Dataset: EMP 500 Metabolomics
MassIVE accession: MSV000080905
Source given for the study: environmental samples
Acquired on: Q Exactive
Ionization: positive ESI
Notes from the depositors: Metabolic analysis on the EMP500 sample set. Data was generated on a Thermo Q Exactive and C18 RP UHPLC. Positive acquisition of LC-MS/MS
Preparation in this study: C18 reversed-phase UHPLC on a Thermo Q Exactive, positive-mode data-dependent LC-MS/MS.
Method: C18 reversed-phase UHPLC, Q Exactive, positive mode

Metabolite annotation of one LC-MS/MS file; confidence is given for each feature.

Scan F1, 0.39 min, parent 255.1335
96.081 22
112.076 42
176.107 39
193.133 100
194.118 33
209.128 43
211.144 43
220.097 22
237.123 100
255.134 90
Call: Likely formula C12H18N2O4 ([M+H]+, ion C12H19N2O4+).
Fragment ions: 255.134: C12H19N2O4+ precursor; 237.123: C12H17N2O3+; 220.097: C12H14NO3+; 211.144: C11H19N2O2+; 209.128: C11H17N2O2+; 194.118: C11H16NO2+; 193.133: C11H17N2O+; 176.107: C11H14NO+; 112.076: C6H10NO+; 96.081: C6H10N+

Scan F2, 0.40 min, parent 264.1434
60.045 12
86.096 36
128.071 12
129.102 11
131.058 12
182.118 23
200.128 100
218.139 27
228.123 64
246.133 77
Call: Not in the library, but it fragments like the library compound (CC(C)(C)C(N)C(=O)OCC(=O)C(O)C(O)C(O)CO) offset by -30.0106 = -CH2O. Ion C11H22NO6+, neutral C11H21NO6. The formula is firmer than the structure.
Fragment ions: 246.133: C11H20NO5+; 228.123: C11H18NO4+; 218.139: C10H20NO4+; 200.128: C10H18NO3+; 182.118: C10H16NO2+; 86.096: C5H12N+

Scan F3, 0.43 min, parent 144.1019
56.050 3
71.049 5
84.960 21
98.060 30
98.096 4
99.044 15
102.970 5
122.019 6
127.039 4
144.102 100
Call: The ion is C7H14NO2+.
Fragment ions: 144.102: C7H14NO2+ precursor; 99.044: C5H7O2+; 98.096: C6H12N+; 98.060: C5H8NO+; 71.049: C4H7O+; 56.050: C3H6N+

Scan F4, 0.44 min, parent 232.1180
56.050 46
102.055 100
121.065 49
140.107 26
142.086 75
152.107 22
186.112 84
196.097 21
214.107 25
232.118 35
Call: Likely formula C10H17NO5 ([M+H]+, ion C10H18NO5+).
Fragment ions: 232.118: C10H18NO5+ precursor; 214.107: C10H16NO4+; 196.097: C10H14NO3+; 186.112: C9H16NO3+; 152.107: C9H14NO+; 142.086: C7H12NO2+; 140.107: C8H14NO+; 121.065: C8H9O+; 102.055: C4H8NO2+; 56.050: C3H6N+
Possible structures for C10H17NO5 [M+H]+ (probability): CCC(C)C(=O)C(=O)NC(C(=O)O)C(C)O (in silico) (6%); CC(C)CC(=O)C(=O)NC(C(=O)O)C(C)O (in silico) (4%); other (90%)

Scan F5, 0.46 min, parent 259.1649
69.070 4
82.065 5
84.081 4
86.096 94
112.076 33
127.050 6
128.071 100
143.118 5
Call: The ion is C12H23N2O4+.
Fragment ions: 143.118: C7H15N2O+; 128.071: C6H10NO2+; 127.050: C5H7N2O2+; 112.076: C6H10NO+; 86.096: C5H12N+; 84.081: C5H10N+; 82.065: C5H8N+; 69.070: C5H9+

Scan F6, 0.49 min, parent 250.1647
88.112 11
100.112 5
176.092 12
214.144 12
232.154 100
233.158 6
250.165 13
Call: Level 3: related to *NC(C=O)C(O)C(O)C(O)CO with * = one 10:1 alkyl chain, with -C5H8 (-68.0626 Da). Ion C11H24NO5+, neutral C11H23NO5. The formula is firmer than the structure.
Fragment ions: 250.165: C11H24NO5+ precursor; 232.154: C11H22NO4+; 214.144: C11H20NO3+; 176.092: C7H14NO4+; 100.112: C6H14N+; 88.112: C5H14N+

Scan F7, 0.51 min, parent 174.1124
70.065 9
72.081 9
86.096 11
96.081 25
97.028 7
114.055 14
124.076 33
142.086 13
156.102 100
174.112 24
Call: Likely formula C8H15NO3 ([M+H]+, ion C8H16NO3+).
Fragment ions: 174.112: C8H16NO3+ precursor; 156.102: C8H14NO2+; 142.086: C7H12NO2+; 124.076: C7H10NO+; 114.055: C5H8NO2+; 97.028: C5H5O2+; 96.081: C6H10N+; 86.096: C5H12N+; 72.081: C4H10N+; 70.065: C4H8N+

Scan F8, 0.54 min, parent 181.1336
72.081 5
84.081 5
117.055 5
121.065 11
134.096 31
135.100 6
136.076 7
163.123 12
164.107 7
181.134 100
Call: Likely formula C10H16N2O ([M+H]+, ion C10H17N2O+).
Fragment ions: 181.134: C10H17N2O+ precursor; 164.107: C10H14NO+; 163.123: C10H15N2+; 136.076: C8H10NO+; 134.096: C9H12N+; 121.065: C8H9O+; 84.081: C5H10N+; 72.081: C4H10N+

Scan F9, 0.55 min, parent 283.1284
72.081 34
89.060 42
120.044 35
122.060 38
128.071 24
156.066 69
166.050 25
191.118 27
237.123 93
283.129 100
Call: Likely formula C13H18N2O5 ([M+H]+, ion C13H19N2O5+).
Fragment ions: 283.129: C13H19N2O5+ precursor; 237.123: C12H17N2O3+; 191.118: C11H15N2O+; 166.050: C8H8NO3+; 156.066: C7H10NO3+; 128.071: C6H10NO2+; 122.060: C7H8NO+; 120.044: C7H6NO+; 89.060: C4H9O2+; 72.081: C4H10N+

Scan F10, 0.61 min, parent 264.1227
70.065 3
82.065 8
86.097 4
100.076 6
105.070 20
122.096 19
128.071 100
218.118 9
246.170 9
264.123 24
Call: Likely formula C14H17NO4 ([M+H]+, ion C14H18NO4+).
Fragment ions: 264.123: C14H18NO4+ precursor; 218.118: C13H16NO2+; 128.071: C6H10NO2+; 122.096: C8H12N+; 105.070: C8H9+; 100.076: C5H10NO+; 86.097: C5H12N+; 82.065: C5H8N+
Possible structures for C14H17NO4 [M+H]+ (probability): O=C(CCN1CCCC1C(=O)O)c1ccccc1O (31%); O=C(O)C(CN1CCCC1C(=O)O)c1ccccc1 (in silico) (3%); other (66%)

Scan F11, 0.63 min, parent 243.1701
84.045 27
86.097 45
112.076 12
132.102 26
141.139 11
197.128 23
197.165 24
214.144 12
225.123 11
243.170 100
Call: Likely formula C12H22N2O3 ([M+H]+, ion C12H23N2O3+). Likely class: Carboxylic acids and derivatives.
Fragment ions: 243.170: C12H23N2O3+ precursor; 214.144: C11H20NO3+; 197.165: C11H21N2O+; 197.128: C10H17N2O2+; 141.139: C8H17N2+; 132.102: C6H14NO2+; 112.076: C6H10NO+; 86.097: C5H12N+; 84.045: C4H6NO+

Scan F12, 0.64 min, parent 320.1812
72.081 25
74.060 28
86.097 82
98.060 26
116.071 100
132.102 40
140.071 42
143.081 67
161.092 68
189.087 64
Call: Likely formula C13H25N3O6 ([M+H]+, ion C13H26N3O6+). Likely class: Carboxylic acids and derivatives.
Fragment ions: 189.087: C7H13N2O4+; 161.092: C6H13N2O3+; 143.081: C6H11N2O2+; 140.071: C7H10NO2+; 132.102: C6H14NO2+; 116.071: C5H10NO2+; 98.060: C5H8NO+; 86.097: C5H12N+; 74.060: C3H8NO+; 72.081: C4H10N+
Possible structures for C13H25N3O6 [M+H]+ (probability): Ser-Thr-Ile, CCC(C)C(NC(=O)C(NC(=O)C(N)CO)C(C)O)C(=O)O (11%); Ser-Thr-Leu, CC(C)CC(NC(=O)C(NC(=O)C(N)CO)C(C)O)C(=O)O (9%); other (80%)

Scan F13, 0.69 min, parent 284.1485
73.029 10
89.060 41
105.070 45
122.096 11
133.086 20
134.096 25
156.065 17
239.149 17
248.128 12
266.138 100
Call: Likely formula C14H21NO5 ([M+H]+, ion C14H22NO5+).
Fragment ions: 266.138: C14H20NO4+; 248.128: C14H18NO3+; 156.065: C7H10NO3+; 134.096: C9H12N+; 133.086: C6H13O3+; 122.096: C8H12N+; 105.070: C8H9+; 89.060: C4H9O2+; 73.029: C3H5O2+

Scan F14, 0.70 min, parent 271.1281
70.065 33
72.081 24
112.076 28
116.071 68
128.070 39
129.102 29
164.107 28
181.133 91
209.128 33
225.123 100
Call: The ion is C12H19N2O5+.
Fragment ions: 225.123: C11H17N2O3+; 209.128: C11H17N2O2+; 181.133: C10H17N2O+; 164.107: C10H14NO+; 129.102: C6H13N2O+; 128.070: C6H10NO2+; 116.071: C5H10NO2+; 112.076: C6H10NO+; 72.081: C4H10N+; 70.065: C4H8N+

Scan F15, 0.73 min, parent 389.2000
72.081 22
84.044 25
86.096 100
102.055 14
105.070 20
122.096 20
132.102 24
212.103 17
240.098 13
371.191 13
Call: Likely formula C16H28N4O7 ([M+H]+, ion C16H29N4O7+).
Fragment ions: 371.191: C16H27N4O6+; 240.098: C10H14N3O4+; 212.103: C9H14N3O3+; 132.102: C6H14NO2+; 122.096: C8H12N+; 105.070: C8H9+; 102.055: C4H8NO2+; 86.096: C5H12N+; 84.044: C4H6NO+; 72.081: C4H10N+
Possible structures for C16H28N4O7 [M+H]+ (probability): Gln-Glu-Ile, CCC(C)C(NC(=O)C(CCC(=O)O)NC(=O)C(N)CCC(N)=O)C(=O)O (6%); Glu-Gln-Ile, CCC(C)C(NC(=O)C(CCC(N)=O)NC(=O)C(N)CCC(=O)O)C(=O)O (4%); other (90%)

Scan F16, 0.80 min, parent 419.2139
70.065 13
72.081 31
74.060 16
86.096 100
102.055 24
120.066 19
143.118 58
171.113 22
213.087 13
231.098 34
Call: Likely formula C17H30N4O8 ([M+H]+, ion C17H31N4O8+).
Fragment ions: 231.098: C9H15N2O5+; 213.087: C9H13N2O4+; 171.113: C8H15N2O2+; 143.118: C7H15N2O+; 120.066: C4H10NO3+; 102.055: C4H8NO2+; 86.096: C5H12N+; 74.060: C3H8NO+; 72.081: C4H10N+; 70.065: C4H8N+

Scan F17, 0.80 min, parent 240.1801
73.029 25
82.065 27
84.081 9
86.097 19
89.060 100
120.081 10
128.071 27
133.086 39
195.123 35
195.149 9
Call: The ion is C10H26NO5+.
Fragment ions: 195.123: C8H19O5+; 89.060: C4H9O2+; 73.029: C3H5O2+

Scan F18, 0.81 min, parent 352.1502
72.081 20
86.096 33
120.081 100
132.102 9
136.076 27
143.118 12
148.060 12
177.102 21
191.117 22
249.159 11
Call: Likely formula C16H21N3O6 ([M+H]+, ion C16H22N3O6+).
Fragment ions: 249.159: C14H21N2O2+; 191.117: C11H15N2O+; 177.102: C10H13N2O+; 148.060: C5H10NO4+; 143.118: C7H15N2O+; 136.076: C8H10NO+; 132.102: C6H14NO2+; 120.081: C8H10N+; 86.096: C5H12N+; 72.081: C4H10N+
Possible structures for C16H21N3O6 [M+H]+ (probability): Gly-Phe-Glu, NCC(=O)NC(Cc1ccccc1)C(=O)NC(CCC(=O)O)C(=O)O (6%); Phe-Gly-Glu, NC(Cc1ccccc1)C(=O)NCC(=O)NC(CCC(=O)O)C(=O)O (5%); other (89%)

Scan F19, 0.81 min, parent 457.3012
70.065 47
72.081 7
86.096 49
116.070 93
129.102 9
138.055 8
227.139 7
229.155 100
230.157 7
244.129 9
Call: The ion is C22H41N4O6+.
Fragment ions: 244.129: C10H18N3O4+; 229.155: C11H21N2O3+; 227.139: C11H19N2O3+; 138.055: C7H8NO2+; 129.102: C6H13N2O+; 116.070: C5H10NO2+; 86.096: C5H12N+; 72.081: C4H10N+; 70.065: C4H8N+

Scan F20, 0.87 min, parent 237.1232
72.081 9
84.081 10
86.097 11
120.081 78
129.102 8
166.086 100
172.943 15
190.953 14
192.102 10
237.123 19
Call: The ion is C12H17N2O3+.
Fragment ions: 237.123: C12H17N2O3+ precursor; 192.102: C11H14NO2+; 166.086: C9H12NO2+; 129.102: C6H13N2O+; 120.081: C8H10N+; 86.097: C5H12N+; 84.081: C5H10N+; 72.081: C4H10N+

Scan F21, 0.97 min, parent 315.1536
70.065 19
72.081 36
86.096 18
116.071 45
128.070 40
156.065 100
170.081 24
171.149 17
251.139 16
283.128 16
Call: Likely formula C14H22N2O6 ([M+H]+, ion C14H23N2O6+).
Fragment ions: 283.128: C13H19N2O5+; 251.139: C13H19N2O3+; 171.149: C9H19N2O+; 170.081: C8H12NO3+; 156.065: C7H10NO3+; 128.070: C6H10NO2+; 116.071: C5H10NO2+; 86.096: C5H12N+; 72.081: C4H10N+; 70.065: C4H8N+

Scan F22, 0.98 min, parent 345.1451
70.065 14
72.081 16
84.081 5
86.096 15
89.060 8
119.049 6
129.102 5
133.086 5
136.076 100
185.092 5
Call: [M+H]+ of C18H20N2O5. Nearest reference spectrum Tyr-Tyr, NC(Cc1ccc(O)cc1)C(=O)NC(Cc1ccc(O)cc1)C(=O)O; the fit is partial, so an isomer is as likely.
Fragment ions: 136.076: C8H10NO+; 119.049: C8H7O+

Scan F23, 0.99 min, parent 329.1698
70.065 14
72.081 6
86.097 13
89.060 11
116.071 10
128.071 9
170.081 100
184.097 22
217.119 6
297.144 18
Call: Likely formula C15H24N2O6 ([M+H]+, ion C15H25N2O6+).
Fragment ions: 297.144: C14H21N2O5+; 217.119: C9H17N2O4+; 184.097: C9H14NO3+; 170.081: C8H12NO3+; 128.071: C6H10NO2+; 116.071: C5H10NO2+; 89.060: C4H9O2+; 86.097: C5H12N+; 72.081: C4H10N+; 70.065: C4H8N+

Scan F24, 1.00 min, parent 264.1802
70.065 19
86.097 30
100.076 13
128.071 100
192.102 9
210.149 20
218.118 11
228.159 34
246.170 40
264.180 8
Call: The ion is C12H26NO5+.
Fragment ions: 264.180: C12H26NO5+ precursor; 246.170: C12H24NO4+; 228.159: C12H22NO3+; 210.149: C12H20NO2+; 128.071: C6H10NO2+; 100.076: C5H10NO+; 86.097: C5H12N+; 70.065: C4H8N+

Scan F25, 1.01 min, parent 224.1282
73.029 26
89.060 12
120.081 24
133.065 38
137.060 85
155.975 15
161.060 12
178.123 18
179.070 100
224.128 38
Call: The ion is C12H18NO3+.
Fragment ions: 224.128: C12H18NO3+ precursor; 179.070: C10H11O3+; 178.123: C11H16NO+; 161.060: C10H9O2+; 137.060: C8H9O2+; 133.065: C9H9O+; 120.081: C8H10N+; 73.029: C3H5O2+

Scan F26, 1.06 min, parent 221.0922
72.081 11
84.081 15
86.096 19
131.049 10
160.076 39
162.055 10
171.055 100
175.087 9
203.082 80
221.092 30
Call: Likely formula C11H12N2O3 ([M+H]+, ion C11H13N2O3+).
Fragment ions: 221.092: C11H13N2O3+ precursor; 203.082: C11H11N2O2+; 175.087: C10H11N2O+; 171.055: C10H7N2O+; 162.055: C9H8NO2+; 160.076: C10H10NO+; 131.049: C9H7O+; 84.081: C5H10N+
Possible structures for C11H12N2O3 [M+H]+ (probability): 5-hydroxy-l-tryptophan, NC(Cc1c[nH]c2ccc(O)cc12)C(=O)O (28%); other (72%)

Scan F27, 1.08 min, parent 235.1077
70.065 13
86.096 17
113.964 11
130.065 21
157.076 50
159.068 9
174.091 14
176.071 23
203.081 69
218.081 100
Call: Likely formula C12H14N2O3 ([M+H]+, ion C12H15N2O3+).
Fragment ions: 218.081: C12H12NO3+; 203.081: C11H11N2O2+; 176.071: C10H10NO2+; 174.091: C11H12NO+; 157.076: C10H9N2+; 130.065: C9H8N+; 70.065: C4H8N+

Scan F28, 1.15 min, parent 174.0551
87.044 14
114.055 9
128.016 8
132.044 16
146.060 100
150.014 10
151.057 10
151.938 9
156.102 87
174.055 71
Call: The ion is C10H8NO2+.
Fragment ions: 174.055: C10H8NO2+ precursor; 146.060: C9H8NO+; 132.044: C8H6NO+
Possible structures for C10H9NO3 [M+H-H2O]+ (probability): (2-oxo-2,3-dihydro-1H-indol-3-yl)acetic acid, O=C(O)CC1C(O)=Nc2ccccc21 (10%); other (90%)

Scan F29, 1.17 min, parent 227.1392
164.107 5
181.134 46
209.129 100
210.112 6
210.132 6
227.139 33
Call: Likely formula C11H18N2O3 ([M+H]+, ion C11H19N2O3+).
Fragment ions: 227.139: C11H19N2O3+ precursor; 210.112: C11H16NO3+; 209.129: C11H17N2O2+; 181.134: C10H17N2O+; 164.107: C10H14NO+

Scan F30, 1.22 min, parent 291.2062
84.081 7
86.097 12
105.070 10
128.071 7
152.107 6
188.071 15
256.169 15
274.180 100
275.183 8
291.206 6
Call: Best ion formula, uncertain: C17H27N2O2+.
Fragment ions: 291.206: C17H27N2O2+ precursor; 274.180: C17H24NO2+; 256.169: C17H22NO+; 152.107: C9H14NO+; 128.071: C6H10NO2+; 105.070: C8H9+; 86.097: C5H12N+; 84.081: C5H10N+

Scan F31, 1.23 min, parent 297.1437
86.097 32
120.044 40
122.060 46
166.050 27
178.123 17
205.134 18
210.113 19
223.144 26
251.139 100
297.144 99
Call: Likely formula C14H20N2O5 ([M+H]+, ion C14H21N2O5+).
Fragment ions: 297.144: C14H21N2O5+ precursor; 251.139: C13H19N2O3+; 223.144: C12H19N2O2+; 210.113: C11H16NO3+; 205.134: C12H17N2O+; 178.123: C11H16NO+; 166.050: C8H8NO3+; 122.060: C7H8NO+; 120.044: C7H6NO+; 86.097: C5H12N+

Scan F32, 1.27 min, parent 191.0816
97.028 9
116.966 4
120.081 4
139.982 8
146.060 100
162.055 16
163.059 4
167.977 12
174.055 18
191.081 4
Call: The ion is C10H11N2O2+.
Fragment ions: 191.081: C10H11N2O2+ precursor; 174.055: C10H8NO2+; 162.055: C9H8NO2+; 146.060: C9H8NO+; 97.028: C5H5O2+
Possible structures for C10H10N2O2 [M+H]+ (probability): 2-(2-hydroxy-3H-indol-3-yl)acetamide, NC(=O)CC1C(O)=Nc2ccccc21 (18%); 2-hydroxy-3,4-dihydroquinoline-4-carboxamide, NC(=O)C1CC(O)=Nc2ccccc21 (5%); other (77%)

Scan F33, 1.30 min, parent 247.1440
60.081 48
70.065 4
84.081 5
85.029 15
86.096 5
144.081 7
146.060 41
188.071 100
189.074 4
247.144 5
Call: Neutral formula C14H18N2O2 ([M+H]+); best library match Hypaphorine, SMILES C[N+](C)(C)C(Cc1c[nH]c2ccccc12)C(=O)[O-].
Fragment ions: 247.144: C14H19N2O2+ precursor; 188.071: C11H10NO2+; 146.060: C9H8NO+; 144.081: C10H10N+; 60.081: C3H10N+ protonated trimethylamine

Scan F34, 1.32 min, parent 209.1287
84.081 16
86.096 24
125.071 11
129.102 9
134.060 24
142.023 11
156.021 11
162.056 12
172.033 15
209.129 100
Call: The ion is C11H17N2O2+.
Fragment ions: 209.129: C11H17N2O2+ precursor; 134.060: C8H8NO+; 129.102: C6H13N2O+; 125.071: C6H9N2O+; 86.096: C5H12N+; 84.081: C5H10N+

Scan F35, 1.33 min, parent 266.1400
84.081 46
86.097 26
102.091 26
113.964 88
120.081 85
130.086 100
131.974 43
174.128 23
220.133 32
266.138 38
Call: The ion is C14H20NO4+.
Fragment ions: 266.138: C14H20NO4+ precursor; 220.133: C13H18NO2+; 174.128: C12H16N+; 130.086: C6H12NO2+; 120.081: C8H10N+; 102.091: C5H12NO+; 86.097: C5H12N+; 84.081: C5H10N+

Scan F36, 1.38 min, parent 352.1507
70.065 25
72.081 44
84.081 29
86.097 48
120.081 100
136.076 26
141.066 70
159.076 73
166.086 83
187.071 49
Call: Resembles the [M+H]+ spectrum of Glu-Val-Phe (CC(C)C(NC(=O)C(N)CCC(=O)O)C(=O)NC(Cc1ccccc1)C(=O)O, m/z 394.1973); the precursor differs by -C3H6. So [M+H]+ of C16H21N3O6. The link is tentative.
Fragment ions: 187.071: C7H11N2O4+; 166.086: C9H12NO2+; 159.076: C6H11N2O3+; 141.066: C6H9N2O2+; 136.076: C8H10NO+; 120.081: C8H10N+; 86.097: C5H12N+; 84.081: C5H10N+; 72.081: C4H10N+; 70.065: C4H8N+

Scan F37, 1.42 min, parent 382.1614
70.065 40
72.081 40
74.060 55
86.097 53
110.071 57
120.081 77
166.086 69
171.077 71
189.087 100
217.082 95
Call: Likely formula C17H23N3O7 ([M+H]+, ion C17H24N3O7+).
Fragment ions: 217.082: C8H13N2O5+; 189.087: C7H13N2O4+; 171.077: C7H11N2O3+; 166.086: C9H12NO2+; 120.081: C8H10N+; 110.071: C5H8N3+; 86.097: C5H12N+; 74.060: C3H8NO+; 72.081: C4H10N+; 70.065: C4H8N+
Possible structures for C17H23N3O7 [M+H]+ (probability): Asp-Thr-Phe, CC(O)C(NC(=O)C(N)CC(=O)O)C(=O)NC(Cc1ccccc1)C(=O)O (9%); Ser-Glu-Phe, NC(CO)C(=O)NC(CCC(=O)O)C(=O)NC(Cc1ccccc1)C(=O)O (7%); Glu-Ser-Phe, NC(CCC(=O)O)C(=O)NC(CO)C(=O)NC(Cc1ccccc1)C(=O)O (4%); other (80%)

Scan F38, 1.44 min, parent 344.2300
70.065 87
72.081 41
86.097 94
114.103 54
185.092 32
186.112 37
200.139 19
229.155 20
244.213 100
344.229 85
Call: Likely formula C15H29N5O4 ([M+H]+, ion C15H30N5O4+).
Fragment ions: 344.229: C15H30N5O4+ precursor; 244.213: C11H26N5O+; 229.155: C11H21N2O3+; 200.139: C9H18N3O2+; 186.112: C9H16NO3+; 185.092: C8H13N2O3+; 114.103: C5H12N3+; 86.097: C5H12N+; 72.081: C4H10N+; 70.065: C4H8N+
